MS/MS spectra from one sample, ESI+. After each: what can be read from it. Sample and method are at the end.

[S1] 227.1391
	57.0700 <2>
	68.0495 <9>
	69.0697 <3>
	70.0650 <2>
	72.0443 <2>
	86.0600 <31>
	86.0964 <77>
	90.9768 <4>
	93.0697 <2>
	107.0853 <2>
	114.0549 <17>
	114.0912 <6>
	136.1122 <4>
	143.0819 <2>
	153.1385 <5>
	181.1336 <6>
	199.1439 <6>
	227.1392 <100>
C11H18N2O3, seen as [M+H]+. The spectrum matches cyclo(L-Leu-L-4-Hyp), CC(C)CC1NC(=O)C2CC(O)CN2C1=O (MSI level 2). No standard was run, so an isomer is possible. Elutes at 0.1 min.
Peak formulas, by exact mass: 68.0495 C4H6N+; 86.0600 C4H8NO+; 86.0964 C5H12N+; 114.0549 C5H8NO2+; 114.0912 C6H12NO+; 136.1122 C9H14N+; 143.0819 C6H11N2O2+; 153.1385 C9H17N2+; 181.1336 C10H17N2O+; 199.1439 C10H19N2O2+; 227.1392 C11H19N2O3+ (precursor)

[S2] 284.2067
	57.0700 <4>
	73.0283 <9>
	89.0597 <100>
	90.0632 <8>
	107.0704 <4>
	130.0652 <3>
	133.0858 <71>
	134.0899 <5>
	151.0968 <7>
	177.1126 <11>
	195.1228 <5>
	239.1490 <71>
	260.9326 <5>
C12H30NO6+; most likely C12H26O6 as [M+NH4]+. No structure assigned. Confidence 0.92. Elutes at 0.1 min.
Peak formulas, by exact mass: 57.0700 C4H9+; 73.0283 C3H5O2+; 89.0597 C4H9O2+; 133.0858 C6H13O3+; 151.0968 C6H15O4+; 195.1228 C8H19O5+; 239.1490 C10H23O6+
Ranked candidates for C12H26O6 [M+NH4]+: 3,6,9,12,15-Pentaoxaheptadecan-1-ol, CCOCCOCCOCCOCCOCCO: 0.34; something else: 0.66

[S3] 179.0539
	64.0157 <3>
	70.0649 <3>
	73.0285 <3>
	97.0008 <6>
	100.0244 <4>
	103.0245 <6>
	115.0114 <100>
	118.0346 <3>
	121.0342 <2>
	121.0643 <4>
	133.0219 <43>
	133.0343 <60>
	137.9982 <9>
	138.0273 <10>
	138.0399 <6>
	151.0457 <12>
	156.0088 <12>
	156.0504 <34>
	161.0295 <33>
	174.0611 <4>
Not annotated. Elutes at 0.3 min.

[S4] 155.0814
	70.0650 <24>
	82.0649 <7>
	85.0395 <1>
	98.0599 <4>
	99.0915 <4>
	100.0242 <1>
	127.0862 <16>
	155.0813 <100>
[M+H]+ of C7H10N2O2: Cyclo-prolylglycine, O=C1NCC(=O)N2CCCC12, or an isomer much like it. Confidence 0.92. Elutes at 0.3 min.
Peak formulas, by exact mass: 70.0650 C4H8N+; 82.0649 C5H8N+; 85.0395 C3H5N2O+; 98.0599 C5H8NO+; 99.0915 C5H11N2+; 127.0862 C6H11N2O+; 155.0813 C7H11N2O2+ (precursor)
Ranked candidates for C7H10N2O2 [M+H]+: Cyclo-prolylglycine, O=C1NCC(=O)N2CCCC12: 0.92; something else: 0.08

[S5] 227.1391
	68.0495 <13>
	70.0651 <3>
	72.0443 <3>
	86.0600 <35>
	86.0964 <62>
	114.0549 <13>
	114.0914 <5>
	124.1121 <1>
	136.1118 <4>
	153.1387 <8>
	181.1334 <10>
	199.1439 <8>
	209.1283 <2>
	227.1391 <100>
Level 2: cyclo(L-Leu-L-4-Hyp) | C11H18N2O3 | [M+H]+ | CC(C)CC1NC(=O)C2CC(O)CN2C1=O No standard was run, so an isomer is possible. Elutes at 0.3 min.
Peak formulas, by exact mass: 68.0495 C4H6N+; 86.0600 C4H8NO+; 86.0964 C5H12N+; 114.0549 C5H8NO2+; 114.0914 C6H12NO+; 136.1118 C9H14N+; 153.1387 C9H17N2+; 181.1334 C10H17N2O+; 199.1439 C10H19N2O2+; 227.1391 C11H19N2O3+ (precursor)

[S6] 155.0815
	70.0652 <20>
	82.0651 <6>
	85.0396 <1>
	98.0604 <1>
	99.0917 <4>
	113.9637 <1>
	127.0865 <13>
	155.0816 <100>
[M+H]+ of C7H10N2O2: Cyclo-prolylglycine, O=C1NCC(=O)N2CCCC12, or an isomer much like it. Confidence 0.92. Elutes at 0.4 min.
Peak formulas, by exact mass: 70.0652 C4H8N+; 82.0651 C5H8N+; 85.0396 C3H5N2O+; 98.0604 C5H8NO+; 99.0917 C5H11N2+; 127.0865 C6H11N2O+; 155.0816 C7H11N2O2+ (precursor)
Ranked candidates for C7H10N2O2 [M+H]+: Cyclo-prolylglycine, O=C1NCC(=O)N2CCCC12: 0.92; something else: 0.08

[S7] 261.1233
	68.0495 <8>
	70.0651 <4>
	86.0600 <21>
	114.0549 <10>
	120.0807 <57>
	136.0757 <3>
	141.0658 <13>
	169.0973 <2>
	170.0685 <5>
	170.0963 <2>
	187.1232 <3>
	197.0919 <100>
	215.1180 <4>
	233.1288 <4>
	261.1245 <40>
Composition C14H17N2O3+; not identified further. Class: Carboxylic acids and derivatives. Confidence 1.00. Elutes at 0.4 min.
Peak formulas, by exact mass: 68.0495 C4H6N+; 86.0600 C4H8NO+; 114.0549 C5H8NO2+; 120.0807 C8H10N+; 141.0658 C6H9N2O2+; 197.0919 C9H13N2O3+; 233.1288 C13H17N2O2+; 261.1245 C14H17N2O3+ (precursor)

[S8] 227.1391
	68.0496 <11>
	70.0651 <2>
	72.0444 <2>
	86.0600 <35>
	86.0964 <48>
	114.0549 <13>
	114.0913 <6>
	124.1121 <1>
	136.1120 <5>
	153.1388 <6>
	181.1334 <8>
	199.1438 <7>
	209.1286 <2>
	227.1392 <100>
Level 2: cyclo(L-Leu-L-4-Hyp) | C11H18N2O3 | [M+H]+ | C1(O)CC2C(=O)NC(CC(C)C)C(=O)N2C1 A positional isomer or stereoisomer could give the same spectrum. Elutes at 0.4 min.
Peak formulas, by exact mass: 68.0496 C4H6N+; 86.0600 C4H8NO+; 86.0964 C5H12N+; 114.0549 C5H8NO2+; 114.0913 C6H12NO+; 136.1120 C9H14N+; 153.1388 C9H17N2+; 181.1334 C10H17N2O+; 199.1438 C10H19N2O2+; 227.1392 C11H19N2O3+ (precursor)

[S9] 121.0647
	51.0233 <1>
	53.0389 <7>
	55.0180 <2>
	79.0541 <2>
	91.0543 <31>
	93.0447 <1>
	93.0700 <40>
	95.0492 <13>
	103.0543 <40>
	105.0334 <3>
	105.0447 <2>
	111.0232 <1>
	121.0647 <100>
Composition C8H9O+; not identified further. Confidence 1.00. Elutes at 0.4 min.
Peak formulas, by exact mass: 53.0389 C4H5+; 55.0180 C3H3O+; 79.0541 C6H7+; 91.0543 C7H7+; 93.0700 C7H9+; 95.0492 C6H7O+; 103.0543 C8H7+; 105.0334 C7H5O+; 121.0647 C8H9O+ (precursor)

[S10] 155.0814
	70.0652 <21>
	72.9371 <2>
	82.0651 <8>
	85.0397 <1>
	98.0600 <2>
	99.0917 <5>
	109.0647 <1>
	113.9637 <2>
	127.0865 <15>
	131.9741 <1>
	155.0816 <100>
[M+H]+ of C7H10N2O2: Cyclo-prolylglycine, O=C1NCC(=O)N2CCCC12, or an isomer much like it. Confidence 0.91. Elutes at 0.5 min.
Peak formulas, by exact mass: 70.0652 C4H8N+; 82.0651 C5H8N+; 98.0600 C5H8NO+; 99.0917 C5H11N2+; 127.0865 C6H11N2O+; 155.0816 C7H11N2O2+ (precursor)
Ranked candidates for C7H10N2O2 [M+H]+: Cyclo-prolylglycine, O=C1NCC(=O)N2CCCC12: 0.91; something else: 0.09

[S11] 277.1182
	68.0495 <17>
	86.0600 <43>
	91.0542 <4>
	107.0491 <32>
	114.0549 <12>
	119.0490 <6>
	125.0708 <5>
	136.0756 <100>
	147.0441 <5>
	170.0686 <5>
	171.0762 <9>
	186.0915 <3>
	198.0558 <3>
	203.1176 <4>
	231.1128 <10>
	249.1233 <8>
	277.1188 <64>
Composition C14H17N2O4+; not identified further. Class: Carboxylic acids and derivatives. Confidence 1.00. Elutes at 0.5 min.
Peak formulas, by exact mass: 68.0495 C4H6N+; 86.0600 C4H8NO+; 91.0542 C7H7+; 107.0491 C7H7O+; 114.0549 C5H8NO2+; 119.0490 C8H7O+; 125.0708 C6H9N2O+; 136.0756 C8H10NO+; 147.0441 C9H7O2+; 171.0762 C7H11N2O3+; 231.1128 C13H15N2O2+; 249.1233 C13H17N2O3+; 277.1188 C14H17N2O4+ (precursor)

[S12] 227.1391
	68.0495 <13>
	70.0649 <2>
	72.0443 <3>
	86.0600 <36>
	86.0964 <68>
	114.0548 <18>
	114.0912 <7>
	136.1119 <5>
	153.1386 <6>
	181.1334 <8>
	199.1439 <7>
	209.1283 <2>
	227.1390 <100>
cyclo(L-Leu-L-4-Hyp), C11H18N2O3, [M+H]+, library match (level 2). SMILES CC(C)CC1NC(=O)C2CC(O)CN2C1=O Isomers are not excluded. Elutes at 0.5 min.
Peak formulas, by exact mass: 68.0495 C4H6N+; 86.0600 C4H8NO+; 86.0964 C5H12N+; 114.0548 C5H8NO2+; 114.0912 C6H12NO+; 136.1119 C9H14N+; 153.1386 C9H17N2+; 181.1334 C10H17N2O+; 199.1439 C10H19N2O2+; 227.1390 C11H19N2O3+ (precursor)

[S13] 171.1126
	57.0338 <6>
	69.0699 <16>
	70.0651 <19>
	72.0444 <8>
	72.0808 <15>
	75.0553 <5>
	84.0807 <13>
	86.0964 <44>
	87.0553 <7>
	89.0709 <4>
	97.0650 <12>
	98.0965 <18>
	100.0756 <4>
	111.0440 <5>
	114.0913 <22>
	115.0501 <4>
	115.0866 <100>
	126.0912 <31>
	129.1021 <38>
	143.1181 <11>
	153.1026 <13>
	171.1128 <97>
Composition C8H15N2O2+; not identified further. Confidence 1.00. Elutes at 0.5 min.
Peak formulas, by exact mass: 57.0338 C3H5O+; 69.0699 C5H9+; 70.0651 C4H8N+; 72.0444 C3H6NO+; 72.0808 C4H10N+; 75.0553 C2H7N2O+; 84.0807 C5H10N+; 86.0964 C5H12N+; 87.0553 C3H7N2O+; 97.0650 C6H9O+; 98.0965 C6H12N+; 111.0440 C6H7O2+; 114.0913 C6H12NO+; 115.0866 C5H11N2O+; 126.0912 C7H12NO+; 129.1021 C6H13N2O+; 143.1181 C7H15N2O+; 153.1026 C8H13N2O+; 171.1128 C8H15N2O2+ (precursor)

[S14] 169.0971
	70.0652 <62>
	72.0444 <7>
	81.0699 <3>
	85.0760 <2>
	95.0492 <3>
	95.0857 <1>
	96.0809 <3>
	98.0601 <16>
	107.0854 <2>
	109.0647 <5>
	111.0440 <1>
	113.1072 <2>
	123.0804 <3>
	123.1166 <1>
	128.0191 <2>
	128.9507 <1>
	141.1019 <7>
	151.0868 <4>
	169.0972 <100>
Composition C8H13N2O2+; not identified further. Confidence 1.00. Elutes at 0.5 min.
Peak formulas, by exact mass: 70.0652 C4H8N+; 72.0444 C3H6NO+; 81.0699 C6H9+; 95.0492 C6H7O+; 96.0809 C6H10N+; 98.0601 C5H8NO+; 109.0647 C7H9O+; 141.1019 C7H13N2O+; 151.0868 C8H11N2O+; 169.0972 C8H13N2O2+ (precursor)

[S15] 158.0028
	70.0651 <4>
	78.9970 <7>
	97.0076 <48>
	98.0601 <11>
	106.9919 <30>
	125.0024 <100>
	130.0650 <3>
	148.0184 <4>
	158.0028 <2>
Not annotated. Elutes at 0.5 min.

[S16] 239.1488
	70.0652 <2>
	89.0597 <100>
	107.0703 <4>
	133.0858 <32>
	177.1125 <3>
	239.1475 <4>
Composition C10H23O6+; not identified further. Confidence 1.00. Elutes at 0.6 min.
Peak formulas, by exact mass: 89.0597 C4H9O2+; 107.0703 C4H11O3+; 133.0858 C6H13O3+; 239.1475 C10H23O6+ (precursor)

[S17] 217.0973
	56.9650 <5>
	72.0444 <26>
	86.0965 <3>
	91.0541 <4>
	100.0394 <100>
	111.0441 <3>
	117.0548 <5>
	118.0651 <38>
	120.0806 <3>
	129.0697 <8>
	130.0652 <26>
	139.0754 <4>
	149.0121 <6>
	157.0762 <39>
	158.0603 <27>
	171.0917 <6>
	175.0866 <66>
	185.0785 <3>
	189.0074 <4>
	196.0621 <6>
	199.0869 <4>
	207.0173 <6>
No annotation. Elutes at 0.6 min.

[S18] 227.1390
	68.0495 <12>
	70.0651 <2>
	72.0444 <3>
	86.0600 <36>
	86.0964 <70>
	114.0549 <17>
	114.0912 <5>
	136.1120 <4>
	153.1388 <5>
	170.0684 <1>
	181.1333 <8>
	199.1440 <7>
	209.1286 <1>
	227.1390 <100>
C11H19N2O3+; most likely C11H18N2O3 as [M+H]+. No structure assigned. Confidence 0.96. Elutes at 0.6 min.
Peak formulas, by exact mass: 68.0495 C4H6N+; 86.0600 C4H8NO+; 86.0964 C5H12N+; 114.0549 C5H8NO2+; 114.0912 C6H12NO+; 136.1120 C9H14N+; 153.1388 C9H17N2+; 181.1333 C10H17N2O+; 199.1440 C10H19N2O2+; 227.1390 C11H19N2O3+ (precursor)
Ranked candidates for C11H18N2O3 [M+H]+: CC(C)CC1NC(=O)C2C(O)CCN2C1=O: 0.27; cyclo(L-Leu-L-4-Hyp), CC(C)CC1NC(=O)C2CC(O)CN2C1=O: 0.12; cyclo(2-Hydroxy-Pro-Leu), CC(C)CC1NC(=O)C2(O)CCCN2C1=O: 0.09; CCC(C)C1NC(=O)C2C(O)CCN2C1=O: 0.06; CC(C)CC1N=C(O)C2CCC(O)N2C1=O: 0.06; something else: 0.40

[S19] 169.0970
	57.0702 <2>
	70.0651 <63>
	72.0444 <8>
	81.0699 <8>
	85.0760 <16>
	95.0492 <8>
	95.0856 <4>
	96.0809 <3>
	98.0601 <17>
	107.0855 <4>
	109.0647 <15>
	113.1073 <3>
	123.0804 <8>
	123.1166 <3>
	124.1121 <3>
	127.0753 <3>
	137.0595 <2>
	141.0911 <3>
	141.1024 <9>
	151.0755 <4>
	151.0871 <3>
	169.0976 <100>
Composition C8H13N2O2+; not identified further. Confidence 0.99. Elutes at 0.6 min.
Peak formulas, by exact mass: 70.0651 C4H8N+; 72.0444 C3H6NO+; 81.0699 C6H9+; 85.0760 C4H9N2+; 95.0492 C6H7O+; 95.0856 C7H11+; 96.0809 C6H10N+; 98.0601 C5H8NO+; 109.0647 C7H9O+; 113.1073 C6H13N2+; 127.0753 C7H11O2+; 141.1024 C7H13N2O+; 151.0871 C8H11N2O+; 169.0976 C8H13N2O2+ (precursor)

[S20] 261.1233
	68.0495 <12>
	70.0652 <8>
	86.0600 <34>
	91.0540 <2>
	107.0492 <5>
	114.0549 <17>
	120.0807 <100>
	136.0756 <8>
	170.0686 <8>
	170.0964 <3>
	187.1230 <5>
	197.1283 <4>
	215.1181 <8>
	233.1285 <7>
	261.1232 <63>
C14H17N2O3+; most likely C14H16N2O3 as [M+H]+. No structure assigned. Class: Carboxylic acids and derivatives. Confidence 0.92. Elutes at 0.7 min.
Peak formulas, by exact mass: 68.0495 C4H6N+; 70.0652 C4H8N+; 86.0600 C4H8NO+; 107.0492 C7H7O+; 114.0549 C5H8NO2+; 120.0807 C8H10N+; 136.0756 C8H10NO+; 187.1230 C12H15N2+; 215.1181 C13H15N2O+; 233.1285 C13H17N2O2+; 261.1232 C14H17N2O3+ (precursor)
Ranked candidates for C14H16N2O3 [M+H]+: cyclo(Phe-4-Hyp), O=C1C(Cc2ccccc2)N=C(O)C2CC(O)CN12: 0.30; cyclo(tyrosyl-prolyl), O=C1NC(Cc2ccc(O)cc2)C(=O)N2CCCC12: 0.27; cyclo(-L-Phe-D-6-Hyp), O=C1C(Cc2ccccc2)N=C(O)C2(O)CCCN12: 0.09; O=C1NC(Cc2ccccc2)C(=O)N2CCC(O)C12: 0.03; something else: 0.31

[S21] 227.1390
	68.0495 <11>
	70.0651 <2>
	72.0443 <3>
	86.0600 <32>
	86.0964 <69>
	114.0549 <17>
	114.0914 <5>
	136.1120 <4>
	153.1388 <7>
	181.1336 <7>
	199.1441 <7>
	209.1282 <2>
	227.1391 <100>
[M+H]+, C11H18N2O3, O=C1NC(CC(C)C)C(=O)N2CC(O)CC12, cyclo(L-Leu-L-4-Hyp) [level 2] A positional isomer or stereoisomer could give the same spectrum. Elutes at 0.7 min.
Peak formulas, by exact mass: 68.0495 C4H6N+; 86.0600 C4H8NO+; 86.0964 C5H12N+; 114.0549 C5H8NO2+; 114.0914 C6H12NO+; 136.1120 C9H14N+; 153.1388 C9H17N2+; 181.1336 C10H17N2O+; 199.1441 C10H19N2O2+; 227.1391 C11H19N2O3+ (precursor)

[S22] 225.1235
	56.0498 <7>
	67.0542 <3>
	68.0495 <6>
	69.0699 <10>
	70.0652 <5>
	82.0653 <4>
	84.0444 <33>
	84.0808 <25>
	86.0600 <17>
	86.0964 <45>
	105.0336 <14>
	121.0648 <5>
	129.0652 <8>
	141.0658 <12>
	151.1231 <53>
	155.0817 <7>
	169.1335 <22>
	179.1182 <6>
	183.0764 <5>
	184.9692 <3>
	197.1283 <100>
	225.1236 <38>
Composition C11H17N2O3+; not identified further. Confidence 0.99. Elutes at 0.7 min.
Peak formulas, by exact mass: 56.0498 C3H6N+; 68.0495 C4H6N+; 69.0699 C5H9+; 70.0652 C4H8N+; 84.0444 C4H6NO+; 84.0808 C5H10N+; 86.0600 C4H8NO+; 86.0964 C5H12N+; 105.0336 C7H5O+; 121.0648 C8H9O+; 129.0652 C5H9N2O2+; 141.0658 C6H9N2O2+; 151.1231 C9H15N2+; 155.0817 C7H11N2O2+; 169.1335 C9H17N2O+; 179.1182 C10H15N2O+; 183.0764 C8H11N2O3+; 197.1283 C10H17N2O2+; 225.1236 C11H17N2O3+ (precursor)
Ranked candidates: CC(C)CC1NC(=O)C2=CC(O)CN2C1=O as [M+H]+: 0.17; CC(C)CC1NC(=O)C2(O)C(O)CCN2C1=O as [M+H-H2O]+ (in silico): 0.03; something else: 0.80

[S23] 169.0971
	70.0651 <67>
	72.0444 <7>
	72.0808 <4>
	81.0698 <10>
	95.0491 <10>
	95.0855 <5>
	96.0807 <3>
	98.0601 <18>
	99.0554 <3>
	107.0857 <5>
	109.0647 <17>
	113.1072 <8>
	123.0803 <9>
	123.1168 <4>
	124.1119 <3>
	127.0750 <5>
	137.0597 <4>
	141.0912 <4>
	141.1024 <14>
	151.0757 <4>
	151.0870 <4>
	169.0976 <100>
Composition C8H13N2O2+; not identified further. Confidence 0.99. Elutes at 0.7 min.
Peak formulas, by exact mass: 70.0651 C4H8N+; 72.0444 C3H6NO+; 72.0808 C4H10N+; 81.0698 C6H9+; 95.0491 C6H7O+; 95.0855 C7H11+; 96.0807 C6H10N+; 98.0601 C5H8NO+; 99.0554 C4H7N2O+; 109.0647 C7H9O+; 113.1072 C6H13N2+; 127.0750 C7H11O2+; 141.1024 C7H13N2O+; 151.0870 C8H11N2O+; 169.0976 C8H13N2O2+ (precursor)

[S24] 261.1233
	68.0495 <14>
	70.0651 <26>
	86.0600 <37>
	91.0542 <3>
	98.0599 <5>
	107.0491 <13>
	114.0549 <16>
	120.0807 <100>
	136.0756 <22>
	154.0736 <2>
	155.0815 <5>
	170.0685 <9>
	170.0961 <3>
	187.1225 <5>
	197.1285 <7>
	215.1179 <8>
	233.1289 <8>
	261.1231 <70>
C14H17N2O3+; most likely C14H16N2O3 as [M+H]+. No structure assigned. Confidence 0.93. Elutes at 0.8 min.
Peak formulas, by exact mass: 68.0495 C4H6N+; 70.0651 C4H8N+; 86.0600 C4H8NO+; 98.0599 C5H8NO+; 107.0491 C7H7O+; 114.0549 C5H8NO2+; 120.0807 C8H10N+; 136.0756 C8H10NO+; 155.0815 C7H11N2O2+; 187.1225 C12H15N2+; 215.1179 C13H15N2O+; 233.1289 C13H17N2O2+; 261.1231 C14H17N2O3+ (precursor)
Ranked candidates for C14H16N2O3 [M+H]+: cyclo(Phe-4-Hyp), O=C1C(Cc2ccccc2)N=C(O)C2CC(O)CN12: 0.30; cyclo(tyrosyl-prolyl), O=C1NC(Cc2ccc(O)cc2)C(=O)N2CCCC12: 0.27; cyclo(-L-Phe-D-6-Hyp), O=C1C(Cc2ccccc2)N=C(O)C2(O)CCCN12: 0.09; O=C1NC(Cc2ccccc2)C(=O)N2CCC(O)C12: 0.03; something else: 0.31

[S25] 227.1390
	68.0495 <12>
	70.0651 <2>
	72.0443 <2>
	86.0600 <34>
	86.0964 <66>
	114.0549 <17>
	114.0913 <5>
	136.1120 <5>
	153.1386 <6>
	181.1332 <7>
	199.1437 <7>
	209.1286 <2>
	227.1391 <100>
Neutral formula C11H18N2O3 ([M+H]+); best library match cyclo(L-Leu-L-4-Hyp), SMILES CC(C)CC1NC(=O)C2CC(O)CN2C1=O. Isomers are not excluded. Elutes at 0.8 min.
Peak formulas, by exact mass: 68.0495 C4H6N+; 86.0600 C4H8NO+; 86.0964 C5H12N+; 114.0549 C5H8NO2+; 114.0913 C6H12NO+; 136.1120 C9H14N+; 153.1386 C9H17N2+; 181.1332 C10H17N2O+; 199.1437 C10H19N2O2+; 227.1391 C11H19N2O3+ (precursor)

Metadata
Source given for the study: community of bacterial strains
Acquired on: Q Exactive Plus
Medium: marine broth
Material: bacterial culture ethyl acetate extract
Method: Q Exactive Plus, C18, positive mode
Setting: sponge inner cup
Extract: ethyl acetate
Dataset: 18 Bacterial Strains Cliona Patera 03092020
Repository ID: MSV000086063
